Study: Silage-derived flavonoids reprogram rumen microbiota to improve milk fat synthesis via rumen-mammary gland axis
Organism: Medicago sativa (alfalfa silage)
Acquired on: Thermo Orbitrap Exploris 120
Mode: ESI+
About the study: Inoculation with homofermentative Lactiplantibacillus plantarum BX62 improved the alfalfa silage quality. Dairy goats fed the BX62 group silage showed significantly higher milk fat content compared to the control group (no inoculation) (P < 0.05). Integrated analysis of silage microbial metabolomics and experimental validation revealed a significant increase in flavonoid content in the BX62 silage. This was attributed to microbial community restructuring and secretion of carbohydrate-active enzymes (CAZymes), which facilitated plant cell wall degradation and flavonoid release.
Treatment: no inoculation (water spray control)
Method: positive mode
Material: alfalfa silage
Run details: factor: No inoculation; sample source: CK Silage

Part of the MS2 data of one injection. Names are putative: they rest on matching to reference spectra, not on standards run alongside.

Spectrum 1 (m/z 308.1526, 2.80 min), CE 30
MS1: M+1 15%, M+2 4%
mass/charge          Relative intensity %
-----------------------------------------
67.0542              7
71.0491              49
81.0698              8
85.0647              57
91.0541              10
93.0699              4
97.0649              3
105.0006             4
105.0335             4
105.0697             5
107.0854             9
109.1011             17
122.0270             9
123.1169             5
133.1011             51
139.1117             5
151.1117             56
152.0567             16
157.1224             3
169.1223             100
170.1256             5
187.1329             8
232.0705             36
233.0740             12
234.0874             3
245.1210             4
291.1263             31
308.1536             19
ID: The ion is C13H26NO5S+. Class: Carboxylic acids and derivatives.
Annotated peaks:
- 67.0542 C5H7+
- 71.0491 C4H7O+
- 81.0698 C6H9+
- 85.0647 C5H9O+
- 91.0541 C7H7+
- 93.0699 C7H9+
- 105.0697 C8H9+
- 107.0854 C8H11+
- 109.1011 C8H13+ loss of C5H13NO5S
- 122.0270 C3H8NO2S+ loss of C10H18O3
- 123.1169 C9H15+ loss of C4H11NO5S
- 133.1011 C10H13+ loss of C3H13NO5S
- 139.1117 C9H15O+ loss of C4H11NO4S
- 151.1117 C10H15O+ loss of C3H11NO4S
- 169.1223 C10H17O2+ loss of C3H9NO3S
- 187.1329 C10H19O3+ loss of C3H7NO2S
- 245.1210 C12H21O3S+ loss of CH5NO2
- 291.1263 C13H23O5S+ loss of NH3
- 308.1536 precursor

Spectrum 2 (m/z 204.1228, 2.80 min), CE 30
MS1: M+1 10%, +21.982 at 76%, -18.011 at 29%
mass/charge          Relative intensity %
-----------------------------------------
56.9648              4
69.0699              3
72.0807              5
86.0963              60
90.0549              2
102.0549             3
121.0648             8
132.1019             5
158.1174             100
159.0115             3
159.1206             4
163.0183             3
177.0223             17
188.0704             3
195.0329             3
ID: The ion is C9H18NO4+. Class: Carboxylic acids and derivatives.
Annotated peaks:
- 72.0807 C4H10N+ loss of C5H8O4
- 86.0963 C5H12N+ loss of C4H6O4
- 121.0648 C8H9O+ loss of CH9NO3
- 132.1019 C6H14NO2+ loss of C3H4O2
- 158.1174 C8H16NO2+ loss of CH2O2

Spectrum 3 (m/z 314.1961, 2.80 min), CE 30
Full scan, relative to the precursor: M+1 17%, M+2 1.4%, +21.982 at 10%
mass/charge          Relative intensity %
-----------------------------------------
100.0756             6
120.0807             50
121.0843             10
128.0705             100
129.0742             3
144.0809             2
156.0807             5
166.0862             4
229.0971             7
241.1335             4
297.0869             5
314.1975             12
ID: Formula only (level 4): C16H27NO5, [M+H]+.
Annotated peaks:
- 100.0756 C5H10NO+
- 120.0807 C8H10N+ loss of C8H18O5
- 128.0705 C6H10NO2+ loss of C10H18O3
- 156.0807 C11H10N+ loss of C5H18O5
- 314.1975 precursor

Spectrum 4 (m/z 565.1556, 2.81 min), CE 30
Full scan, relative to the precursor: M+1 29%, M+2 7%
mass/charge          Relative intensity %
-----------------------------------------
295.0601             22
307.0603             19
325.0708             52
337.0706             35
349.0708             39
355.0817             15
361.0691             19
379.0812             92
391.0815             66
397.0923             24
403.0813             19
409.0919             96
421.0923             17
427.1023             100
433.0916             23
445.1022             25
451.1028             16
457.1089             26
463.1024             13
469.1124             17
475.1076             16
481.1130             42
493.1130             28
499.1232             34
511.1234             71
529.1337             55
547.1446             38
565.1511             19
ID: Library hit: Isoschaftoside; C26H28O14; [M+H]+; O=c1cc(-c2ccc(O)cc2)oc2c(C3OC(CO)C(O)C(O)C3O)c(O)c(C3OCC(O)C(O)C3O)c(O)c12. The isomer Schaftoside (O=c1cc(-c2ccc(O)cc2)oc2c(C3OCC(O)C(O)C3O)c(O)c(C3OC(CO)C(O)C(O)C3O)c(O)c12) fits about as well. (Phenylpropanoids and polyketides > Flavonoids).
Annotated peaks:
- 295.0601 C17H11O5+
- 307.0603 C18H11O5+
- 325.0708 C18H13O6+
- 337.0706 C19H13O6+
- 355.0817 C19H15O7+
- 397.0923 C21H17O8+ loss of C5H12O6
- 403.0813 C23H15O7+ loss of C3H14O7
- 421.0923 C23H17O8+ loss of C3H12O6
- 427.1023 C22H19O9+ loss of C4H10O5
- 433.0916 C24H17O8+ loss of C2H12O6
- 451.1028 C24H19O9+ loss of C2H10O5
- 463.1024 C25H19O9+ loss of CH10O5
- 469.1124 C24H21O10+ loss of C2H8O4
- 475.1076 C19H23O14+ loss of C7H6
- 481.1130 C25H21O10+ loss of CH8O4
- 493.1130 C26H21O10+ loss of H8O4
- 499.1232 C25H23O11+ loss of CH6O3
- 511.1234 C26H23O11+ loss of 3 H2O
- 529.1337 C26H25O12+ loss of 2 H2O
- 547.1446 C26H27O13+ loss of H2O
- 565.1511 precursor

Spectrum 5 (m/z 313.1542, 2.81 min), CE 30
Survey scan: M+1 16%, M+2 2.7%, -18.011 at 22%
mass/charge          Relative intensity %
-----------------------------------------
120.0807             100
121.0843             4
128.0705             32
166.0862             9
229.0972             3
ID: Phe-Phe, NC(Cc1ccccc1)C(=O)NC(Cc1ccccc1)C(=O)O or a close isomer (C18H20N2O3, [M+H]+). Class: Carboxylic acids and derivatives.
Annotated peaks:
- 120.0807 C8H10N+ loss of C10H11NO3
- 128.0705 C6H10NO2+ loss of C12H11NO
- 166.0862 C9H12NO2+ loss of C9H9NO
Structure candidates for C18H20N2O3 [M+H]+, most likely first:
- Phe-Phe, NC(Cc1ccccc1)C(=O)NC(Cc1ccccc1)C(=O)O: 92%
- none of these: 8%

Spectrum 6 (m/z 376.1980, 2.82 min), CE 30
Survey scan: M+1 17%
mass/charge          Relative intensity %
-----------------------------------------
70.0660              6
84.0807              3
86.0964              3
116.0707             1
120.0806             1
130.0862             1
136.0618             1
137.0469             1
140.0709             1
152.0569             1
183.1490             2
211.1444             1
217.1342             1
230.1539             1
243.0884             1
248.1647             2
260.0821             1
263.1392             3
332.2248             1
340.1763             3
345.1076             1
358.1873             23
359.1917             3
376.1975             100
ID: Level 4: C18H25N5O4 | [M+H]+.
Annotated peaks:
- 70.0660 C4H8N+
- 84.0807 C5H10N+
- 86.0964 C5H12N+
- 130.0862 C6H12NO2+
- 183.1490 C10H19N2O+ loss of C8H7N3O3
- 230.1539 C15H20NO+ loss of C3H6N4O3
- 248.1647 C15H22NO2+ loss of C3H4N4O2
- 263.1392 C14H19N2O3+ loss of C4H7N3O
- 340.1763 C18H22N5O2+ loss of 2 H2O
- 358.1873 C18H24N5O3+ loss of H2O
- 376.1975 precursor

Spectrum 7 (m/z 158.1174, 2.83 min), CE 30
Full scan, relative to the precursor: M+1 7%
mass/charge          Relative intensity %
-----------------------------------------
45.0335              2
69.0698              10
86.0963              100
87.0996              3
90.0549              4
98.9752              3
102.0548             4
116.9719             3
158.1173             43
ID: The ion is C8H16NO2+. May be an in-source fragment.
Annotated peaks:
- 69.0698 C5H9+ loss of C3H7NO2
- 86.0963 C5H12N+ loss of C3H4O2
- 158.1173 precursor

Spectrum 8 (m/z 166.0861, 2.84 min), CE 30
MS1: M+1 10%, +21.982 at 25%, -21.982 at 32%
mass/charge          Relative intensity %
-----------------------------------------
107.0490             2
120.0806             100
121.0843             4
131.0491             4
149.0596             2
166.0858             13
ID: [M+H]+, C9H11NO2, c1cccc(CC(N)C(=O)O)c1, Phenylalanine [level 2]. Class: Organic acids and derivatives > Carboxylic acids and derivatives.
Annotated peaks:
- 107.0490 C7H7O+ loss of C2H5NO
- 120.0806 C8H10N+ loss of CH2O2
- 131.0491 C9H7O+ loss of H2O + NH3
- 149.0596 C9H9O2+ loss of NH3
- 166.0858 precursor

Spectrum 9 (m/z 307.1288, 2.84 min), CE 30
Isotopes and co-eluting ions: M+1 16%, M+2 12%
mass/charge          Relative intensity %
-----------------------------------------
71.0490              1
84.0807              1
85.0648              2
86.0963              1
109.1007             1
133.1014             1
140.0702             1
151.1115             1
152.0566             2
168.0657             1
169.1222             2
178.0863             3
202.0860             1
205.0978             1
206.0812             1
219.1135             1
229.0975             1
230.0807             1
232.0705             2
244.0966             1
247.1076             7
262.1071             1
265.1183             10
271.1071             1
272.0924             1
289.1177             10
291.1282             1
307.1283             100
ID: C15H19N2O5+; most likely C15H18N2O5 as [M+H]+. No structure assigned.
Annotated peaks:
- 71.0490 C4H7O+
- 84.0807 C5H10N+
- 85.0648 C5H9O+
- 86.0963 C5H12N+
- 109.1007 C8H13+ loss of C7H6N2O5
- 133.1014 C10H13+ loss of C5H6N2O5
- 140.0702 C7H10NO2+ loss of C8H9NO3
- 151.1115 C10H15O+ loss of C5H4N2O4
- 168.0657 C8H10NO3+ loss of C7H9NO2
- 178.0863 C10H12NO2+ loss of C5H7NO3
- 202.0860 C12H12NO2+ loss of C3H7NO3
- 205.0978 C11H13N2O2+ loss of C4H6O3
- 206.0812 C11H12NO3+ loss of C4H7NO2
- 219.1135 C12H15N2O2+ loss of C3H4O3
- 229.0975 C13H13N2O2+ loss of C2H6O3
- 230.0807 C13H12NO3+ loss of C2H7NO2
- 244.0966 C14H14NO3+ loss of CH5NO2
- 247.1076 C13H15N2O3+ loss of C2H4O2
- 262.1071 C14H16NO4+ loss of CH3NO
- 265.1183 C13H17N2O4+ loss of C2H2O
- 271.1071 C15H15N2O3+ loss of 2 H2O
- 272.0924 C15H14NO4+ loss of H2O + NH3
- 289.1177 C15H17N2O4+ loss of H2O
- 307.1283 precursor

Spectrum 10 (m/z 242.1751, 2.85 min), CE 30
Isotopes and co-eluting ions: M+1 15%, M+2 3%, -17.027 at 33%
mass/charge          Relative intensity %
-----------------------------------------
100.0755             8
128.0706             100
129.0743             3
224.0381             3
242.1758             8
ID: The ion is C13H24NO3+.
Annotated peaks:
- 100.0755 C5H10NO+ loss of C8H14O2
- 128.0706 C6H10NO2+ loss of C7H14O
- 242.1758 precursor

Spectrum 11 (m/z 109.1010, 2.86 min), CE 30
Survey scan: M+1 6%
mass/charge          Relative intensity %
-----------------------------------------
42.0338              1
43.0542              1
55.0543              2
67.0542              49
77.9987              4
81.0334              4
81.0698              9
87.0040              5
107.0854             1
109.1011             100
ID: The ion is C8H13+.
Annotated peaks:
- 55.0543 C4H7+ loss of C4H6
- 67.0542 C5H7+ loss of C3H6
- 81.0698 C6H9+ loss of C2H4
- 109.1011 precursor

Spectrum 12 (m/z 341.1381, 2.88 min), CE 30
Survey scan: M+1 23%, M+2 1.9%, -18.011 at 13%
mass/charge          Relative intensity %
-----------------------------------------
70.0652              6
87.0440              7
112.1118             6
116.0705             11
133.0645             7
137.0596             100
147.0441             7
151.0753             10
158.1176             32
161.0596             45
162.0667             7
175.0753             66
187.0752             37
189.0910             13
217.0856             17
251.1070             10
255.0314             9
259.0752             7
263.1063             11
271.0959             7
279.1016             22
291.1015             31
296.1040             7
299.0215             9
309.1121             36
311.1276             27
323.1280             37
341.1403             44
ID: The ion is C20H21O5+.
Annotated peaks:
- 87.0440 C4H7O2+
- 133.0645 C9H9O+
- 137.0596 C8H9O2+
- 147.0441 C9H7O2+ loss of C11H14O3
- 151.0753 C9H11O2+ loss of C11H10O3
- 161.0596 C10H9O2+ loss of C10H12O3
- 175.0753 C11H11O2+ loss of C9H10O3
- 187.0752 C12H11O2+ loss of C8H10O3
- 189.0910 C12H13O2+ loss of C8H8O3
- 217.0856 C13H13O3+ loss of C7H8O2
- 251.1070 C17H15O2+ loss of C3H6O3
- 259.0752 C18H11O2+ loss of C2H10O3
- 263.1063 C18H15O2+ loss of C2H6O3
- 271.0959 C16H15O4+ loss of C4H6O
- 279.1016 C18H15O3+ loss of C2H6O2
- 291.1015 C19H15O3+ loss of CH6O2
- 309.1121 C19H17O4+ loss of CH4O
- 311.1276 C19H19O4+ loss of CH2O
- 323.1280 C20H19O4+ loss of H2O
- 341.1403 precursor
